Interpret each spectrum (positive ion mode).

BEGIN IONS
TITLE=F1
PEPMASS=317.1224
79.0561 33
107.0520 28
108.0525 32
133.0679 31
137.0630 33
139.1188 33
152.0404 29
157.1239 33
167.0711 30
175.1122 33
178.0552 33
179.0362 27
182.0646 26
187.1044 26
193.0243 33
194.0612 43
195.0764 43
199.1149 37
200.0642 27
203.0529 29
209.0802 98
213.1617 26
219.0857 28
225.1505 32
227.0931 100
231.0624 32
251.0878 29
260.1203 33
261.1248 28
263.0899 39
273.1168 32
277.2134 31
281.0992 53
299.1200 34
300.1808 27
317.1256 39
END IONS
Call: No annotation. Elutes at 1.8 min.

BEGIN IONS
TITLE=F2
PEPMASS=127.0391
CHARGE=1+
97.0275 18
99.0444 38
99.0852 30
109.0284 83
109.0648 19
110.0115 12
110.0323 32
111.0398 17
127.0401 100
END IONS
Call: Ion formula C6H7O3+; adduct and structure open. Elutes at 0.8 min.
Fragment ions: 97.0275: C5H5O2+ (CH2O lost) | 99.0444: C5H7O2+ (CO lost) | 109.0284: C6H5O2+ (H2O lost) | 127.0401: C6H7O3+ (precursor)

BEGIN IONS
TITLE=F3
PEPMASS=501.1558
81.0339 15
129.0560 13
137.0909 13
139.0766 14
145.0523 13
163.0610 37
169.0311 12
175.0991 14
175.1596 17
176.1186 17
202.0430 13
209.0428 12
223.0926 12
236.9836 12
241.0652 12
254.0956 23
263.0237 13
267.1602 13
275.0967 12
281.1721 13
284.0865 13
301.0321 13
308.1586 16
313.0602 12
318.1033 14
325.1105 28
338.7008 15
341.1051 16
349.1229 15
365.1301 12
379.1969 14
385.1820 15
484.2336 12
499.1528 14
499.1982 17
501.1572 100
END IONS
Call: Unknown. Elutes at 1.1 min.

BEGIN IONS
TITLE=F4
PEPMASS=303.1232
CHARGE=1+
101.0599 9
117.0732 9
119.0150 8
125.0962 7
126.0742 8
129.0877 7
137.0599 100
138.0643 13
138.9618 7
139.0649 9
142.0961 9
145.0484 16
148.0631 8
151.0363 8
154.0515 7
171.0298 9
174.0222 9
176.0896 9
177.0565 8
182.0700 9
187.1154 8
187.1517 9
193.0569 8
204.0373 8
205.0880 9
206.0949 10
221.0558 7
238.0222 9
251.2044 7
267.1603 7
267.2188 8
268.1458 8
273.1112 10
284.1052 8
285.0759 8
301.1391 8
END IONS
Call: Ion formula C17H19O5+; adduct and structure open. Elutes at 2.0 min.
Fragment ions: 101.0599: C5H9O2+ | 125.0962: C8H13O+ | 137.0599: C8H9O2+ | 171.0298: C7H7O5+ | 206.0949: C12H14O3+• | 273.1112: C16H17O4+ (CH2O lost)

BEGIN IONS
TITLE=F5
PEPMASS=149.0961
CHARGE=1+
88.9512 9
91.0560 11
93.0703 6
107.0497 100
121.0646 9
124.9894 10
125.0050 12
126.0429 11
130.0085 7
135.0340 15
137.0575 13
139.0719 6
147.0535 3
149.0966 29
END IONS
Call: Likely formula C10H12O ([M+H]+, ion C10H13O+). Elutes at 2.1 min.
Fragment ions: 93.0703: C7H9+ (C3H4O lost) | 107.0497: C7H7O+ (C3H6 lost) | 121.0646: C8H9O+ (C2H4 lost) | 149.0966: C10H13O+ (precursor)

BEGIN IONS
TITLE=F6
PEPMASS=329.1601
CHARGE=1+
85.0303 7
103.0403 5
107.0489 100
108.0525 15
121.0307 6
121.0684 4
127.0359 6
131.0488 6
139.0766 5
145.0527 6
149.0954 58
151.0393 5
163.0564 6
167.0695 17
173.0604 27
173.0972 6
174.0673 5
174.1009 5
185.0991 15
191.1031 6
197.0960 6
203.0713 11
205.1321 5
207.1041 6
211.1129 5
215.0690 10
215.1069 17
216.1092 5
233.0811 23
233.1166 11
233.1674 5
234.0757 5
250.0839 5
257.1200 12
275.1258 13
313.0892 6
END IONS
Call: Likely formula C16H24O7 ([M+H]+, ion C16H25O7+). Elutes at 2.2 min.
Fragment ions: 107.0489: C7H7O+ | 131.0488: C9H7O+ | 149.0954: C10H13O+ | 151.0393: C8H7O3+ | 167.0695: C9H11O3+ | 173.0604: C11H9O2+ | 173.0972: C12H13O+ | 197.0960: C14H13O+ | 211.1129: C15H15O+ | 215.0690: C13H11O3+ | 215.1069: C14H15O2+ | 233.0811: C13H13O4+ (C3H12O3 lost) | 233.1166: C14H17O3+ (C2H8O4 lost)
Possible structures for C16H24O7 [M+H]+ (probability): Rhododendrin, CC(CCc1ccc(O)cc1)OC1OC(CO)C(O)C(O)C1O (0.28) | CC(O)CCc1ccc(OC2OC(CO)C(O)C(O)C2O)cc1 (0.10) | none of these (0.62)

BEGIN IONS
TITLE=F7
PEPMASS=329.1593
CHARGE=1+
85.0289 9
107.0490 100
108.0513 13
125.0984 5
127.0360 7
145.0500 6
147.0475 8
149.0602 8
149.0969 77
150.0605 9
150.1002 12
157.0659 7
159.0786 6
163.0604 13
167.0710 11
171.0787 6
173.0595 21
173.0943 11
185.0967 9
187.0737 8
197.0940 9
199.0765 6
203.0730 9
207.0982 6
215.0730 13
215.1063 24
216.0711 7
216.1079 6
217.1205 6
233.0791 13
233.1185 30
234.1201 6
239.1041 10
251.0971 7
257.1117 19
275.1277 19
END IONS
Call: Likely formula C16H24O7 ([M+H]+, ion C16H25O7+). Elutes at 2.1 min.
Fragment ions: 85.0289: C4H5O2+ | 107.0490: C7H7O+ | 145.0500: C6H9O4+ | 149.0602: C9H9O2+ | 149.0969: C10H13O+ | 163.0604: C6H11O5+ | 167.0710: C9H11O3+ | 173.0595: C11H9O2+ | 185.0967: C13H13O+ | 199.0765: C13H11O2+ | 215.1063: C14H15O2+ | 233.1185: C14H17O3+ (C2H8O4 lost) | 275.1277: C16H19O4+ (3 H2O lost)
Possible structures for C16H24O7 [M+H]+ (probability): Rhododendrin, CC(CCc1ccc(O)cc1)OC1OC(CO)C(O)C(O)C1O (0.28) | CC(O)CCc1ccc(OC2OC(CO)C(O)C(O)C2O)cc1 (0.10) | none of these (0.62)

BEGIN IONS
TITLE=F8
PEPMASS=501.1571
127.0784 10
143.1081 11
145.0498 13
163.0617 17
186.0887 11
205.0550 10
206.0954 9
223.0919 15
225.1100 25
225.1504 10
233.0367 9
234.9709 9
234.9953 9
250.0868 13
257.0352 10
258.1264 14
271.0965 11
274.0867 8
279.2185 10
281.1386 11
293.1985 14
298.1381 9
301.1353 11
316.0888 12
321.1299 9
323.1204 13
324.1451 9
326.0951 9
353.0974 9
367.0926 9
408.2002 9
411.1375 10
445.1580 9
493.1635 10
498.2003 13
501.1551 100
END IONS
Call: Not annotated. Elutes at 1.6 min.

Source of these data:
Listed for the study as a whole: Homo sapiens, environmental samples
Acquired on: maXis
Preparation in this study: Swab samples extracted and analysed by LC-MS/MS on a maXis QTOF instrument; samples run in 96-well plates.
This injection: material: house floor surface
Data set: Amazon skin and environmental samples
